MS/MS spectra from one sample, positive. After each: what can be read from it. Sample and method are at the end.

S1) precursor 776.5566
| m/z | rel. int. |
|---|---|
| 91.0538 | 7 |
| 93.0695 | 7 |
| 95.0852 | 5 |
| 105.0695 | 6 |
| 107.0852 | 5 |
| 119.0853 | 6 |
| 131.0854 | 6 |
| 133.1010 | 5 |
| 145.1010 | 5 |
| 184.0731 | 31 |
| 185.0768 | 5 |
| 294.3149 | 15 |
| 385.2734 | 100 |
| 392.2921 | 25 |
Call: The ion is C45H79NO7P+. Likely class: Glycerophospholipids. (p = 1.00). Retention time: 21.7 min.
Peak formulas, by exact mass: 91.0538: C7H7+; 93.0695: C7H9+; 95.0852: C7H11+; 105.0695: C8H9+; 107.0852: C8H11+; 119.0853: C9H11+; 131.0854: C10H11+; 133.1010: C10H13+; 145.1010: C11H13+; 184.0731: C5H15NO4P+; 294.3149: C20H40N+; 385.2734: C25H37O3+

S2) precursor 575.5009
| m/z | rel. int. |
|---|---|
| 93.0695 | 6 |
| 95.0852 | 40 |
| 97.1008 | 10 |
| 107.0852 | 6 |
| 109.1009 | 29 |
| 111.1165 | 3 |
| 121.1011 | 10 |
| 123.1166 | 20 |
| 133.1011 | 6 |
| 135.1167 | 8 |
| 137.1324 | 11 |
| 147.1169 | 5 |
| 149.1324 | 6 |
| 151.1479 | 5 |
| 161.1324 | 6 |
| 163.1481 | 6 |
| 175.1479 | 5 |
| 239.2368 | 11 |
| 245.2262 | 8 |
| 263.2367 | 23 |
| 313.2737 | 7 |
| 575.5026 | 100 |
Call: The ion is C37H67O4+. (p = 0.99). Retention time: 22.4 min.
Peak formulas, by exact mass: 93.0695: C7H9+; 95.0852: C7H11+; 97.1008: C7H13+; 107.0852: C8H11+; 109.1009: C8H13+; 111.1165: C8H15+; 121.1011: C9H13+; 123.1166: C9H15+; 133.1011: C10H13+; 135.1167: C10H15+; 137.1324: C10H17+; 147.1169: C11H15+; 149.1324: C11H17+; 151.1479: C11H19+; 161.1324: C12H17+; 163.1481: C12H19+; 175.1479: C13H19+; 239.2368: C16H31O+; 245.2262: C18H29+; 263.2367: C18H31O+; 313.2737: C19H37O3+; 575.5026: C37H67O4+ (precursor)

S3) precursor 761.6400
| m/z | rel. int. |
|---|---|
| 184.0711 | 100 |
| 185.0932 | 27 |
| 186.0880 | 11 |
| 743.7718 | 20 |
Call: No confident match or formula. Retention time: 22.1 min.

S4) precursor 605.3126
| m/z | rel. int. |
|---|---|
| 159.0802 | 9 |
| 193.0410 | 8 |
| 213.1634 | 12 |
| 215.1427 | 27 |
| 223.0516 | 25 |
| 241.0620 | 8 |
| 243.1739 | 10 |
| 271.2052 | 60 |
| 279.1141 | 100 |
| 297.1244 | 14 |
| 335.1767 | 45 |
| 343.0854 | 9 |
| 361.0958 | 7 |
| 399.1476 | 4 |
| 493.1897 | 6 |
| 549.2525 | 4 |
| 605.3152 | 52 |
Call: [M+H]+, C33H50O6P2, CC(C)(C)c1ccc(OP2OCC3(CO2)COP(Oc2ccc(C(C)(C)C)cc2C(C)(C)C)OC3)c(C(C)(C)C)c1, Bis (2,4-di-tert-butylphenyl) pentaerythritol diphosphite [level 2] Isomers are not excluded. Retention time: 20.4 min.
Peak formulas, by exact mass: 159.0802: C11H11O+; 213.1634: C16H21+; 215.1427: C15H19O+; 223.0516: C11H12O3P+; 243.1739: C17H23O+; 271.2052: C19H27O+; 279.1141: C15H20O3P+; 335.1767: C19H28O3P+; 605.3152: C33H51O6P2+ (precursor)

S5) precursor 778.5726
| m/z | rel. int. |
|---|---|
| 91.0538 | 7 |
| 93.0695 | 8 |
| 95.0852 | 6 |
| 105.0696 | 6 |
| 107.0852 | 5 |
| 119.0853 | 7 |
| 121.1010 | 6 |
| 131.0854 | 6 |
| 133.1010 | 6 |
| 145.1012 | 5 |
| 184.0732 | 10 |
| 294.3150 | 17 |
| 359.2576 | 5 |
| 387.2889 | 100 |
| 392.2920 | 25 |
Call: The ion is C45H81NO7P+. (p = 1.00). Retention time: 22.4 min.
Peak formulas, by exact mass: 91.0538: C7H7+; 93.0695: C7H9+; 95.0852: C7H11+; 105.0696: C8H9+; 107.0852: C8H11+; 119.0853: C9H11+; 121.1010: C9H13+; 131.0854: C10H11+; 133.1010: C10H13+; 145.1012: C11H13+; 184.0732: C5H15NO4P+; 294.3150: C20H40N+; 359.2576: C23H35O3+; 387.2889: C25H39O3+

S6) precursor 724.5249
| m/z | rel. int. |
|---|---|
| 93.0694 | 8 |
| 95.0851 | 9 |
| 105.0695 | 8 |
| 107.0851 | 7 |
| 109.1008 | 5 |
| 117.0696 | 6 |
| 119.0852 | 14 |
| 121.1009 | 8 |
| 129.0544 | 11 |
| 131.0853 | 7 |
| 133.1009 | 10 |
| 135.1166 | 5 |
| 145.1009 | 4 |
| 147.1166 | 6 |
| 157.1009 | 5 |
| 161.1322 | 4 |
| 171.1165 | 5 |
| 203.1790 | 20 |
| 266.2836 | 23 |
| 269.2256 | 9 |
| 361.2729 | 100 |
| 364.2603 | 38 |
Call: The ion is C41H75NO7P+. Likely class: Glycerophospholipids. (p = 1.00). Retention time: 20.2 min.
Peak formulas, by exact mass: 93.0694: C7H9+; 95.0851: C7H11+; 105.0695: C8H9+; 107.0851: C8H11+; 109.1008: C8H13+; 117.0696: C9H9+; 119.0852: C9H11+; 121.1009: C9H13+; 129.0544: C6H9O3+; 131.0853: C10H11+; 133.1009: C10H13+; 135.1166: C10H15+; 145.1009: C11H13+; 147.1166: C11H15+; 157.1009: C12H13+; 161.1322: C12H17+; 171.1165: C13H15+; 203.1790: C15H23+; 266.2836: C18H36N+; 269.2256: C20H29+; 361.2729: C23H37O3+; 364.2603: C18H39NO4P+

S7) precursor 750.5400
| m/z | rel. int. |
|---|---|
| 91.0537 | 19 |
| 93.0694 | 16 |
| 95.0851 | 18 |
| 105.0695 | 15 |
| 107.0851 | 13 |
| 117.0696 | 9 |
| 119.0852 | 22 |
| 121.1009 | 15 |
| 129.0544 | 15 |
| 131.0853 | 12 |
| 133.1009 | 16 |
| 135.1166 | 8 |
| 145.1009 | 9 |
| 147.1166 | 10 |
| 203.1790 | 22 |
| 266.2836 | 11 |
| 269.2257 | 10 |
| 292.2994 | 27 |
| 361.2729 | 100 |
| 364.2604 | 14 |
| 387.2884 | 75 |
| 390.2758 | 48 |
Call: The ion is C43H77NO7P+. (p = 1.00). Retention time: 20.4 min.
Peak formulas, by exact mass: 91.0537: C7H7+; 93.0694: C7H9+; 95.0851: C7H11+; 105.0695: C8H9+; 107.0851: C8H11+; 117.0696: C9H9+; 119.0852: C9H11+; 121.1009: C9H13+; 129.0544: C6H9O3+; 131.0853: C10H11+; 133.1009: C10H13+; 135.1166: C10H15+; 145.1009: C11H13+; 147.1166: C11H15+; 203.1790: C15H23+; 266.2836: C18H36N+; 269.2257: C20H29+; 292.2994: C20H38N+; 361.2729: C23H37O3+; 364.2604: C18H39NO4P+; 387.2884: C25H39O3+; 390.2758: C20H41NO4P+

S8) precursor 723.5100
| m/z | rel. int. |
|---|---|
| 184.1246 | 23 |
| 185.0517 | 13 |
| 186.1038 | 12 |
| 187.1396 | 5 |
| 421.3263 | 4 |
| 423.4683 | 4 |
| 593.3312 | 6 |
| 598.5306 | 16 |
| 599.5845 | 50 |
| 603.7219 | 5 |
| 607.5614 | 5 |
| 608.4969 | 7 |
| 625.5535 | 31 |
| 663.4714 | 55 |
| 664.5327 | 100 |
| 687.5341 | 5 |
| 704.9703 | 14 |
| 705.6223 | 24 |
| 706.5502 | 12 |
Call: Unassigned. Retention time: 21.2 min.

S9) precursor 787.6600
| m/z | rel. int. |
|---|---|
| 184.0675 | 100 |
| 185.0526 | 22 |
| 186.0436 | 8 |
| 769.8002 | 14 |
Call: Unknown. Retention time: 22.2 min.

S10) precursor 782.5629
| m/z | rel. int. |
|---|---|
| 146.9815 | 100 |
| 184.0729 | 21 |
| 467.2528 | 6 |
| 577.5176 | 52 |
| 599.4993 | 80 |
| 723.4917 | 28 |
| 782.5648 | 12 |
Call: Lipid PC 34:1 (C42H82NO8P, [M+Na]+); chains and positions are not fixed. (p = 0.97). Retention time: 20.4 min.
Peak formulas, by exact mass: 146.9815: C2H5NaO4P+; 467.2528: C23H41NaO6P+; 723.4917: C39H73NaO8P+ (C3H9N lost); 782.5648: C42H82NNaO8P+ (precursor)

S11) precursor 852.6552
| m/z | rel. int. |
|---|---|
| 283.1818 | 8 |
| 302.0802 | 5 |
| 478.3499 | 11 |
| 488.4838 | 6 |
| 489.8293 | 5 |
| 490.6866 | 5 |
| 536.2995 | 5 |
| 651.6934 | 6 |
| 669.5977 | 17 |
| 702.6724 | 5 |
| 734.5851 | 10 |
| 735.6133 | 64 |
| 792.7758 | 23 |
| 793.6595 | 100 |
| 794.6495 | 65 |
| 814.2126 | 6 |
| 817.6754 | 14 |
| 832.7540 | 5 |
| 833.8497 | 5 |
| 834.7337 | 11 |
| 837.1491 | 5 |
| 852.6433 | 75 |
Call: Unknown. Retention time: 20.2 min.

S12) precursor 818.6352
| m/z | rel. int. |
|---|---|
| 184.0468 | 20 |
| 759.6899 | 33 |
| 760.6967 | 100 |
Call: No annotation. Retention time: 20.4 min.

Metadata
Acquired on: LTQ Velos ETD
Run type: pooled QC
Method: LC-MS/MS lipidomics positive mode
Title: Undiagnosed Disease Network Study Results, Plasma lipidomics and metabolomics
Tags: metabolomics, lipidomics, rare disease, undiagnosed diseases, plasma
